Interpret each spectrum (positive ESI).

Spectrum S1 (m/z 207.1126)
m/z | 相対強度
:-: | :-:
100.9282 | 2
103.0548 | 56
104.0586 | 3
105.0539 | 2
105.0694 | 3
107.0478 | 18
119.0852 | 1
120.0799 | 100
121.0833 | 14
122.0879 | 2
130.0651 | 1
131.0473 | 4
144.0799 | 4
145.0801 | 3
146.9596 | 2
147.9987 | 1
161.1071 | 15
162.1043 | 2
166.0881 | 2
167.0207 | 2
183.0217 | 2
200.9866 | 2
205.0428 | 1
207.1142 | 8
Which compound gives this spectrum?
C11H15N2O2+; most likely C11H14N2O2 as [M+H]+. No structure assigned. It comes off at 1.1 min.
Peak formulas, by exact mass: 207.1142 = C11H15N2O2+ (precursor) | 161.1071 = C10H13N2+ (CH2O2 lost) | 120.0799 = C8H10N+ (C3H5NO2 lost) | 107.0478 = C7H7O+ | 103.0548 = C8H7+
Possible structures for C11H14N2O2 [M+H]+ (probability): CC(N)=NC(Cc1ccccc1)C(=O)O (in silico), p=17% | other, p=83%

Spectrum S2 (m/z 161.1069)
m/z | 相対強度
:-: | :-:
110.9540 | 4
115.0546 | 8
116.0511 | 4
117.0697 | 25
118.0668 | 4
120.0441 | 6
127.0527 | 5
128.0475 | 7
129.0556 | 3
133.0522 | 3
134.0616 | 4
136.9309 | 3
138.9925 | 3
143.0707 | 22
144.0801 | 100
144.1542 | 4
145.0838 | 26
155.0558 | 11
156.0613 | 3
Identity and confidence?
The ion is C10H13N2+. This ion alone may not settle the call. It comes off at 1.2 min.
Peak formulas, by exact mass: 144.0801 = C10H10N+ (NH3 lost) | 117.0697 = C9H9+ (CH4N2 lost) | 115.0546 = C9H7+ (CH6N2 lost)

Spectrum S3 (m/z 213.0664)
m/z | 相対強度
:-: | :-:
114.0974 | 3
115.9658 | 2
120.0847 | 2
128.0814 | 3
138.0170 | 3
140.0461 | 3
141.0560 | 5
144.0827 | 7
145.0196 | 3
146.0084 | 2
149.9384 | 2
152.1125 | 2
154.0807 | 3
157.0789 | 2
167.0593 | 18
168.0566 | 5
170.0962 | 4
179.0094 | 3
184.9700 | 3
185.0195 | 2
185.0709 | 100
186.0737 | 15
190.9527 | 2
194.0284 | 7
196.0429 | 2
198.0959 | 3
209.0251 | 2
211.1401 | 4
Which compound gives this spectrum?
C12H9N2O2+; most likely C12H8N2O2 as [M+H]+. No structure assigned. It comes off at 2.5 min.
Peak formulas, by exact mass: 185.0709 = C11H9N2O+ (CO lost) | 167.0593 = C11H7N2+ (CH2O2 lost)

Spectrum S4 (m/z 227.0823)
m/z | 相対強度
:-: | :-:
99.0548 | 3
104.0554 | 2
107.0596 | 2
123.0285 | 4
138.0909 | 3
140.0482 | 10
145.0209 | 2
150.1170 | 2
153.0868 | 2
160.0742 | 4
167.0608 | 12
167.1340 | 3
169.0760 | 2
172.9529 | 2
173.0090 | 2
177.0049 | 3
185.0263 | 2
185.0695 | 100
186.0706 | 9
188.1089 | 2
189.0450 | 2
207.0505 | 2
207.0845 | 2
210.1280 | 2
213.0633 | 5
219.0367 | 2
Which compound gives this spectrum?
C13H11N2O2+; most likely C13H10N2O2 as [M+H]+. No structure assigned. It comes off at 3.5 min.
Peak formulas, by exact mass: 185.0695 = C11H9N2O+ (C2H2O lost) | 167.0608 = C11H7N2+ (C2H4O2 lost) | 140.0482 = C10H6N+ (C3H5NO2 lost)
Possible structures for C13H10N2O2 [M+H]+ (probability): methyl 9H-pyrido[3,4-b]indole-3-carboxylate, COC(=O)c1cc2c(cn1)[nH]c1ccccc12, p=44% | COC(=O)c1nccc2c1[nH]c1ccccc12, p=12% | other, p=44%

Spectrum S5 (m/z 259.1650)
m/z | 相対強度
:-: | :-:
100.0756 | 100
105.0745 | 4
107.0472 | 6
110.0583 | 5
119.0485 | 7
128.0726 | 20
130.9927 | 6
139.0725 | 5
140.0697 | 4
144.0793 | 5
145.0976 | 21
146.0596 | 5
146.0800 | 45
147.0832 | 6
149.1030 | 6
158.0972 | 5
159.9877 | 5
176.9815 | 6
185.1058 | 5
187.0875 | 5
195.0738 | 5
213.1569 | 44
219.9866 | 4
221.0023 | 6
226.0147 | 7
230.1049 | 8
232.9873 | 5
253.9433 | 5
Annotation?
C12H23N2O4+; most likely C12H22N2O4 as [M+H]+. No structure assigned. Likely class: Carboxylic acids and derivatives. It comes off at 4.4 min.
Peak formulas, by exact mass: 158.0972 = C11H12N+ | 146.0800 = C6H12NO3+ | 146.0596 = C9H8NO+ | 145.0976 = C6H13N2O2+ | 144.0793 = C10H10N+ | 140.0697 = C7H10NO2+ | 119.0485 = C8H7O+ | 100.0756 = C5H10NO+

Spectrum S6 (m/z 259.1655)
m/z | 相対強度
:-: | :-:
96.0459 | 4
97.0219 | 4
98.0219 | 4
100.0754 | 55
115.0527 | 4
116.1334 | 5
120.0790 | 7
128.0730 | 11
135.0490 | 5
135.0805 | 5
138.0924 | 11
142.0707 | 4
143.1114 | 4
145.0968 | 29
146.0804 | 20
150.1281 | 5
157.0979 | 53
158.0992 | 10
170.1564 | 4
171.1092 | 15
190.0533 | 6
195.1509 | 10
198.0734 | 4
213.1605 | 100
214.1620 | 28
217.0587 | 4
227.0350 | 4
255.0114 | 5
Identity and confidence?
C12H23N2O4+; most likely C12H22N2O4 as [M+H]+. No structure assigned. It comes off at 4.4 min.
Peak formulas, by exact mass: 213.1605 = C11H21N2O2+ (CH2O2 lost) | 157.0979 = C7H13N2O2+ | 150.1281 = C10H16N+ | 146.0804 = C6H12NO3+ | 145.0968 = C6H13N2O2+ | 135.0805 = C9H11O+ | 115.0527 = C9H7+ | 100.0754 = C5H10NO+

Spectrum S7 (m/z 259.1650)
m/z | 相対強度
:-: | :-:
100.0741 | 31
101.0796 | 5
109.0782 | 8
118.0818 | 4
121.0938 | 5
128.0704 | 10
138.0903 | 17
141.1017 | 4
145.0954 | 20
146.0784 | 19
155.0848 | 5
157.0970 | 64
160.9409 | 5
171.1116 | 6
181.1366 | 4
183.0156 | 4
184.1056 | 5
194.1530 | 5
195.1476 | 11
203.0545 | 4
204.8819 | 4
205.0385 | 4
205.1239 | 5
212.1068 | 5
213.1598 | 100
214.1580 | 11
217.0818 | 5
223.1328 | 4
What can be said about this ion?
C12H23N2O4+; most likely C12H22N2O4 as [M+H]+. No structure assigned. It comes off at 4.5 min.
Peak formulas, by exact mass: 213.1598 = C11H21N2O2+ (CH2O2 lost) | 195.1476 = C11H19N2O+ (CH2O2 + H2O lost) | 171.1116 = C8H15N2O2+ (C4H8O2 lost) | 157.0970 = C7H13N2O2+ | 141.1017 = C7H13N2O+ | 138.0903 = C8H12NO+ | 128.0704 = C6H10NO2+

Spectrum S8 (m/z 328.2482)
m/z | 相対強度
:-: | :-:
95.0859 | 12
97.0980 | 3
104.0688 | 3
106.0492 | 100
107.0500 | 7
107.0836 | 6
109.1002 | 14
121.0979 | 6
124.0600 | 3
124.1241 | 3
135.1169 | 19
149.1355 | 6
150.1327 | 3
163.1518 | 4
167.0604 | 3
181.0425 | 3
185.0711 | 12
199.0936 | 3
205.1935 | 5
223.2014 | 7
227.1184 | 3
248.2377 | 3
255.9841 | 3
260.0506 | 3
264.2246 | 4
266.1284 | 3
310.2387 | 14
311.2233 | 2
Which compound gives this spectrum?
C18H34NO4+; most likely C18H33NO4 as [M+H]+. No structure assigned. Likely class: Carboxylic acids and derivatives. It comes off at 4.6 min.
Peak formulas, by exact mass: 310.2387 = C18H32NO3+ (H2O lost) | 205.1935 = C15H25+ | 135.1169 = C10H15+ | 109.1002 = C8H13+ | 106.0492 = C3H8NO3+ | 95.0859 = C7H11+

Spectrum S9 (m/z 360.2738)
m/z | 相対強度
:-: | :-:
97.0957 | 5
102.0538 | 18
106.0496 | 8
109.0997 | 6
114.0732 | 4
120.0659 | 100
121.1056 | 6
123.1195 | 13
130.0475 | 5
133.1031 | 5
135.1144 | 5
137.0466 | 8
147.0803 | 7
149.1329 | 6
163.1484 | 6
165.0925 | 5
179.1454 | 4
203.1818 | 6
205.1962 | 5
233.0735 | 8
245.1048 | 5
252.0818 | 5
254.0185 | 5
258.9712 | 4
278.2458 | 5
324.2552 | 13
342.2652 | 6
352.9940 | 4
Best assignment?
C19H38NO5+; most likely C19H37NO5 as [M+H]+. No structure assigned. It comes off at 4.9 min.
Peak formulas, by exact mass: 342.2652 = C19H36NO4+ (H2O lost) | 324.2552 = C19H34NO3+ (2 H2O lost) | 278.2458 = C18H32NO+ (CH6O4 lost) | 163.1484 = C12H19+ | 149.1329 = C11H17+ | 147.0803 = C10H11O+ | 120.0659 = C4H10NO3+ | 109.0997 = C8H13+ | 106.0496 = C3H8NO3+ | 102.0538 = C4H8NO2+

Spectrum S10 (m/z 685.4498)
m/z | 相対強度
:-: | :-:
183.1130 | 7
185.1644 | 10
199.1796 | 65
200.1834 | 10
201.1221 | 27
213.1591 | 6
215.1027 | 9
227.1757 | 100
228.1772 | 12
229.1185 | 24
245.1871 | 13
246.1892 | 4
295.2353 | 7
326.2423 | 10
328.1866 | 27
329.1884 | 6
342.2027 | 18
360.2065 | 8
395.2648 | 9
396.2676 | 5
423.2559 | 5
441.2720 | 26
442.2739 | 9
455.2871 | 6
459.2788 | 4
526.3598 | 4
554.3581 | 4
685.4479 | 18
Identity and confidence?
C33H61N6O9+; most likely C33H60N6O9 as [M+H]+. No structure assigned. It comes off at 5.1 min.
Peak formulas, by exact mass: 685.4479 = C33H61N6O9+ (precursor) | 455.2871 = C22H39N4O6+ | 441.2720 = C21H37N4O6+ | 396.2676 = C17H38N3O7+ | 328.1866 = C15H26N3O5+ | 326.2423 = C17H32N3O3+ | 245.1871 = C12H25N2O3+ | 227.1757 = C12H23N2O2+ | 213.1591 = C11H21N2O2+ | 201.1221 = C9H17N2O3+ | 199.1796 = C11H23N2O+ | 185.1644 = C10H21N2O+ | 183.1130 = C9H15N2O2+

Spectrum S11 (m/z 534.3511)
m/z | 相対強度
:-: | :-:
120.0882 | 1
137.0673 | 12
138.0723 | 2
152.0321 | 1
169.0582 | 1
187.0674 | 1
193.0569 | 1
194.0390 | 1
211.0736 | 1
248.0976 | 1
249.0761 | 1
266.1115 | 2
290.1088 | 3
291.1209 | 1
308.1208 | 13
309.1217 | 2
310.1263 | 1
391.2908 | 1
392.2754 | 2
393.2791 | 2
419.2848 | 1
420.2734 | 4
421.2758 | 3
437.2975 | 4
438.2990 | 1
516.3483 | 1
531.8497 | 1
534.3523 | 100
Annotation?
C27H49N3NaO6+; most likely C27H49N3O6 as [M+Na]+. No structure assigned. It comes off at 6.1 min.
Peak formulas, by exact mass: 534.3523 = C27H49N3NaO6+ (precursor) | 419.2848 = C22H40N2NaO4+ | 391.2908 = C21H40N2NaO3+ | 308.1208 = C12H19N3NaO5+ | 290.1088 = C12H17N3NaO4+ | 249.0761 = C13H13O5+ | 193.0569 = C7H10N2NaO3+ | 187.0674 = C5H12N2NaO4+ | 169.0582 = C5H10N2NaO3+ | 152.0321 = C5H7NNaO3+ | 137.0673 = C5H10N2NaO+

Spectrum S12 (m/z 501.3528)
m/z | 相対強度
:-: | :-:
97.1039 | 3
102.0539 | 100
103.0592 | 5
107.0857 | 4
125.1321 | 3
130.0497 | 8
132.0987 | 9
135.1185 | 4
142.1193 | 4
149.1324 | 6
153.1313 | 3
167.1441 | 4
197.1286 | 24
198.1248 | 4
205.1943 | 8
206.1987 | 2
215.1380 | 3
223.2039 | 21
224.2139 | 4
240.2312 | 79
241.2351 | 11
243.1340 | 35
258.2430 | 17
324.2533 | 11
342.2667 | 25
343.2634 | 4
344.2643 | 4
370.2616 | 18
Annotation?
C26H49N2O7+; most likely C26H48N2O7 as [M+H]+. No structure assigned. It comes off at 6.1 min.
Peak formulas, by exact mass: 343.2634 = C23H35O2+ | 324.2533 = C19H34NO3+ | 258.2430 = C15H32NO2+ | 243.1340 = C11H19N2O4+ | 240.2312 = C15H30NO+ | 223.2039 = C15H27O+ | 205.1943 = C15H25+ | 197.1286 = C10H17N2O2+ | 149.1324 = C11H17+ | 130.0497 = C5H8NO3+ | 102.0539 = C4H8NO2+
Possible structures for C26H48N2O7 [M+H]+ (probability): CCCCCCCCCCCCC(O)CC(=O)NC(CCC(=O)O)C(=O)NC(CC(C)C)C(=O)O (in silico), p=9% | CCCCCCCCCCCCC(O)CC(=O)NC(CCC(=O)O)C(=O)NC(C(=O)O)C(C)CC (in silico), p=4% | other, p=87%

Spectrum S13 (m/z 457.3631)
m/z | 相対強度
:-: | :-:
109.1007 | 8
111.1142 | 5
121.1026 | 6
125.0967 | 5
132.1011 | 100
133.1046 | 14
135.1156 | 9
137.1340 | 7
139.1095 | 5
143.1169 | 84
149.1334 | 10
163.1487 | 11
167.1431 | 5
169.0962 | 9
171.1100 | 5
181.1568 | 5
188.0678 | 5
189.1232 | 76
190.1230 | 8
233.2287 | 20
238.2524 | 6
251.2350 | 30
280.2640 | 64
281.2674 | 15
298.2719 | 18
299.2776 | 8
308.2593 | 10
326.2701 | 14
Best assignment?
C25H49N2O5+; most likely C25H48N2O5 as [M+H]+. No structure assigned. Likely class: Carboxylic acids and derivatives. It comes off at 6.8 min.
Peak formulas, by exact mass: 326.2701 = C19H36NO3+ | 308.2593 = C19H34NO2+ | 298.2719 = C18H36NO2+ | 280.2640 = C18H34NO+ | 251.2350 = C17H31O+ | 238.2524 = C16H32N+ | 190.1230 = C12H16NO+ | 189.1232 = C8H17N2O3+ | 181.1568 = C12H21O+ | 169.0962 = C8H13N2O2+ | 167.1431 = C11H19O+ | 163.1487 = C12H19+ | 149.1334 = C11H17+ | 143.1169 = C7H15N2O+ | 135.1156 = C10H15+ | 132.1011 = C6H14NO2+ | 125.0967 = C8H13O+ | 109.1007 = C8H13+

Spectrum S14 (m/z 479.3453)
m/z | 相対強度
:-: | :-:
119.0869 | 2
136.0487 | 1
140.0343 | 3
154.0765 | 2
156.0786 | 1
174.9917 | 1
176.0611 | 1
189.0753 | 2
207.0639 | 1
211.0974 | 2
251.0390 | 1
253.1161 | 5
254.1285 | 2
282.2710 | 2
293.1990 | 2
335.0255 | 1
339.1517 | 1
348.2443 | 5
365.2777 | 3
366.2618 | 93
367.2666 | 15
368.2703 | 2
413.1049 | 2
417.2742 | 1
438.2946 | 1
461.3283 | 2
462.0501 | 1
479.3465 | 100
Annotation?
C25H48N2NaO5+; most likely C25H48N2O5 as [M+Na]+. No structure assigned. Likely class: Carboxylic acids and derivatives. It comes off at 6.8 min.

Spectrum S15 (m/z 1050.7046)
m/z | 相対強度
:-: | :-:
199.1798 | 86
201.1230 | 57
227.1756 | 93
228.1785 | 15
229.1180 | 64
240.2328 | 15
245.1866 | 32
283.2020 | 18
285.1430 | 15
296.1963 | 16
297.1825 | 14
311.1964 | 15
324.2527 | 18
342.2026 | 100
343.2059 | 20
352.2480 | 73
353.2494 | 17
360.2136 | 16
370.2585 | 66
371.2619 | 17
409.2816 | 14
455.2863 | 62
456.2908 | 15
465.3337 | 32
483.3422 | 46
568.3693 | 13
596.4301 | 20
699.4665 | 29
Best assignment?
C54H96N7O13+; most likely C54H95N7O13 as [M+H]+. No structure assigned. It comes off at 7.9 min.
Peak formulas, by exact mass: 324.2527 = C19H34NO3+ | 296.1963 = C15H26N3O3+ | 283.2020 = C15H27N2O3+ | 245.1866 = C12H25N2O3+ | 240.2328 = C15H30NO+ | 227.1756 = C12H23N2O2+ | 201.1230 = C9H17N2O3+ | 199.1798 = C11H23N2O+

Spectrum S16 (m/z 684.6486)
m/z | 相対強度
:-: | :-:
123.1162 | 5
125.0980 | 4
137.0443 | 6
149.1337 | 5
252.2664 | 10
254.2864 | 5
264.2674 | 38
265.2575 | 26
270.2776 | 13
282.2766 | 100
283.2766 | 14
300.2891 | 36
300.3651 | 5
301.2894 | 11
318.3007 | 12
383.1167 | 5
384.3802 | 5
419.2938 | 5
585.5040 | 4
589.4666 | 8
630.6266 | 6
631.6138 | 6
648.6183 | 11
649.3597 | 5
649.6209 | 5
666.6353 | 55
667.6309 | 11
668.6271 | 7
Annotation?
The ion is C42H86NO5+. It comes off at 9.2 min.
Peak formulas, by exact mass: 666.6353 = C42H84NO4+ (H2O lost) | 384.3802 = C24H50NO2+ | 318.3007 = C18H40NO3+ | 301.2894 = C22H37+ | 300.2891 = C18H38NO2+ | 282.2766 = C18H36NO+ | 270.2776 = C17H36NO+ | 264.2674 = C18H34N+ | 252.2664 = C17H34N+ | 137.0443 = C4H9O5+ | 123.1162 = C9H15+

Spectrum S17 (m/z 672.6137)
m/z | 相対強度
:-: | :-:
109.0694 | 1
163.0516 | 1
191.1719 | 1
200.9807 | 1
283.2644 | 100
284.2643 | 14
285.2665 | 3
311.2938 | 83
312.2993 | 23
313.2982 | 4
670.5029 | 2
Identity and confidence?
C40H82NO6+; most likely C40H78O6 as [M+NH4]+. No structure assigned. It comes off at 10.2 min.
Peak formulas, by exact mass: 311.2938 = C20H39O2+ | 283.2644 = C18H35O2+
Possible structures for C40H78O6 [M+NH4]+ (probability): 2-[2-(2-hexadecanoyloxyethoxy)ethoxy]ethyl octadecanoate, CCCCCCCCCCCCCCCCCC(=O)OCCOCCOCCOC(=O)CCCCCCCCCCCCCCC, p=45% | CC(C)CCCCCCCCCCCCCCC(=O)OCCOCCOCCOC(=O)CCCCCCCCCCCCC(C)C (in silico), p=4% | other, p=51%

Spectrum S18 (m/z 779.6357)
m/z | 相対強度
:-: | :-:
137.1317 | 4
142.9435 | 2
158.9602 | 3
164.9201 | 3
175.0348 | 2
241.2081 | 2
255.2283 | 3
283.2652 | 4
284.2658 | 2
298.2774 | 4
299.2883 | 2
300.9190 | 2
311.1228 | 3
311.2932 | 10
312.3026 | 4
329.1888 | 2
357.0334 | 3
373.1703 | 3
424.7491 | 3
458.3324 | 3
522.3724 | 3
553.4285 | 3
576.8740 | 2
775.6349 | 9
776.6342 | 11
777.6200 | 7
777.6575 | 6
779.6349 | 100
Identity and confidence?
No annotation. It comes off at 10.2 min.

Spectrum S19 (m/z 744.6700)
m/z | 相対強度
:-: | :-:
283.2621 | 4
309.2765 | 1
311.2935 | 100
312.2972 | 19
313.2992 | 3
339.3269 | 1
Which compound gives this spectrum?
C44H90NO7+; most likely C44H86O7 as [M+NH4]+. No structure assigned. It comes off at 11.8 min.
Peak formulas, by exact mass: 311.2935 = C20H39O2+ | 283.2621 = C18H35O2+
Possible structures for C44H86O7 [M+NH4]+ (probability): CCCCCCCCCCCCCCCCCC(=O)OCCOCCOCCOCCOC(=O)CCCCCCCCCCCCCCCCC, p=48% | CC(C)CCCCCCCCCCCCCCC(=O)OCCOCCOCCOCCOC(=O)CCCCCCCCCCCCCCC(C)C, p=7% | other, p=45%

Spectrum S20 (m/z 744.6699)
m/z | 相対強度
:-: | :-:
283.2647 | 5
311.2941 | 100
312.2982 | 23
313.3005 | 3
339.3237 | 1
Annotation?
C44H90NO7+; most likely C44H86O7 as [M+NH4]+. No structure assigned. It comes off at 11.8 min.
Peak formulas, by exact mass: 311.2941 = C20H39O2+ | 283.2647 = C18H35O2+
Possible structures for C44H86O7 [M+NH4]+ (probability): CCCCCCCCCCCCCCCCCC(=O)OCCOCCOCCOCCOC(=O)CCCCCCCCCCCCCCCCC, p=48% | CC(C)CCCCCCCCCCCCCCC(=O)OCCOCCOCCOCCOC(=O)CCCCCCCCCCCCCCC(C)C, p=7% | other, p=45%

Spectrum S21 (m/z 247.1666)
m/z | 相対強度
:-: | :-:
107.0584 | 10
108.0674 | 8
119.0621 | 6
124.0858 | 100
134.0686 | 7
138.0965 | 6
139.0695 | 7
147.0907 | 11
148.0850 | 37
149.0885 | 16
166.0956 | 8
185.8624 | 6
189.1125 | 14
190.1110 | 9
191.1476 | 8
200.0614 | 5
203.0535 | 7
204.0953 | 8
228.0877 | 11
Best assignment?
The ion is C12H19N6+. This ion alone may not settle the call. It comes off at 12.2 min.
Peak formulas, by exact mass: 189.1125 = C10H13N4+ (C2H6N2 lost) | 147.0907 = C9H11N2+ | 124.0858 = C6H10N3+

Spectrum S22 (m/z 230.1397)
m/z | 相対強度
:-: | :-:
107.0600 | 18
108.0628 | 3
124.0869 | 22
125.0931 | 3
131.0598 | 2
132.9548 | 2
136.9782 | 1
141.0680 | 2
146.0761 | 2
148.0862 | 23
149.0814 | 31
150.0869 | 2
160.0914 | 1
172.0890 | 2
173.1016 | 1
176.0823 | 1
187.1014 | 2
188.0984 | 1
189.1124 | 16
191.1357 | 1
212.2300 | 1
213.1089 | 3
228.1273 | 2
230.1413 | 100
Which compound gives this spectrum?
The ion is C12H16N5+. It comes off at 12.3 min.
Peak formulas, by exact mass: 230.1413 = C12H16N5+ (precursor) | 189.1124 = C10H13N4+ (C2H3N lost) | 149.0814 = C7H9N4+ (C5H7N lost) | 148.0862 = C8H10N3+ (C4H6N2 lost) | 131.0598 = C8H7N2+ (C4H9N3 lost) | 124.0869 = C6H10N3+ | 107.0600 = C6H7N2+

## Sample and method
Source: Actinomycetes
Study design: Actinomycete strains were extracted with different solvents and profiled by LC-MS/MS to mine peptides and other novel compounds. The design compares extracts of several strains and extraction fractions.
Dataset: T ISH SEVEN STRAIN MODELLING
Repository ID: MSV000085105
